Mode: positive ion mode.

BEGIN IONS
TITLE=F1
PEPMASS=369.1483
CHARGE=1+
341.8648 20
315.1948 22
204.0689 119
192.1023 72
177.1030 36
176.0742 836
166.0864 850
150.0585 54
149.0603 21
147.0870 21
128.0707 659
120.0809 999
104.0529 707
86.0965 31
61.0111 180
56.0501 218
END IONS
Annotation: C17H25N2O5S+; most likely C17H24N2O5S as [M+H]+. No structure assigned. Class: Carboxylic acids and derivatives. (p = 0.99). Retention time: 436 s.
Peak formulas, by exact mass: 56.0501 = C3H6N+ | 61.0111 = C2H5S+ | 104.0529 = C4H10NS+ | 120.0809 = C8H10N+ | 128.0707 = C6H10NO2+ | 150.0585 = C5H12NO2S+ | 166.0864 = C9H12NO2+ | 176.0742 = C7H14NO2S+ | 192.1023 = C11H14NO2+ | 204.0689 = C8H14NO3S+
Possible structures for C17H24N2O5S [M+H]+ (probability): CSCCC(NC(=O)C(C)O)C(=O)NC(Cc1ccccc1)C(=O)O (in silico) (21%) | not listed (79%)

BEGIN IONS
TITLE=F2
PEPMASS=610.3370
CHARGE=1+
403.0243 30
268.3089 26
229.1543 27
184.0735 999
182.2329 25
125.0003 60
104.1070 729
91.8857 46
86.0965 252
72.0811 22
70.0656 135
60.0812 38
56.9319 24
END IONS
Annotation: C28H53NO11P+; most likely C28H52NO11P as [M+H]+. No structure assigned. (p = 0.92). Retention time: 452 s.
Peak formulas, by exact mass: 70.0656 = C4H8N+ | 86.0965 = C5H12N+ | 104.1070 = C5H14NO+ | 125.0003 = C2H6O4P+ | 184.0735 = C5H15NO4P+
Possible structures for C28H52NO11P [M+H]+ (probability): CCCCCC(O)C=CC1OC(O)CC(O)C1CC=CCCCC(=O)OC(CO)COP(=O)([O-])OCC[N+](C)(C)C (in silico) (20%) | not listed (80%)

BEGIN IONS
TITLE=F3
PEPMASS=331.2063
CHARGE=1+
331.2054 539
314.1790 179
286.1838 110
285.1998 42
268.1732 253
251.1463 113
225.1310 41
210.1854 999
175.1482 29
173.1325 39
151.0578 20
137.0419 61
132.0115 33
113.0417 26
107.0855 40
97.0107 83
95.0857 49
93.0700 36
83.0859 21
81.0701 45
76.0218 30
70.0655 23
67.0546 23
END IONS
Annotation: The ion is C16H31N2O3S+. (p = 0.96). Retention time: 455 s.
Peak formulas, by exact mass: 81.0701 = C6H9+ | 95.0857 = C7H11+ | 97.0107 = C5H5S+ | 137.0419 = C8H9S+ | 210.1854 = C13H24NO+ | 225.1310 = C13H21OS+ | 251.1463 = C15H23OS+ (CH8N2O2 lost) | 268.1732 = C15H26NOS+ (CH5NO2 lost) | 285.1998 = C15H29N2OS+ (CH2O2 lost) | 286.1838 = C15H28NO2S+ (CH3NO lost) | 314.1790 = C16H28NO3S+ (NH3 lost) | 331.2054 = C16H31N2O3S+ precursor

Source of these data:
Source given for the study: 818|Bacteroides thetaiotaomicron
Instrument: Q Exactive
Preparation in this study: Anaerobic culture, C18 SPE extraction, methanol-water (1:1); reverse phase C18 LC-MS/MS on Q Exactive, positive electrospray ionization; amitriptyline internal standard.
Treatment: Beef extract
Method: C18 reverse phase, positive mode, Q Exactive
Medium: PSB
Extract: C18 SPE, methanol-water (1:1)
Time: 0 h
Project: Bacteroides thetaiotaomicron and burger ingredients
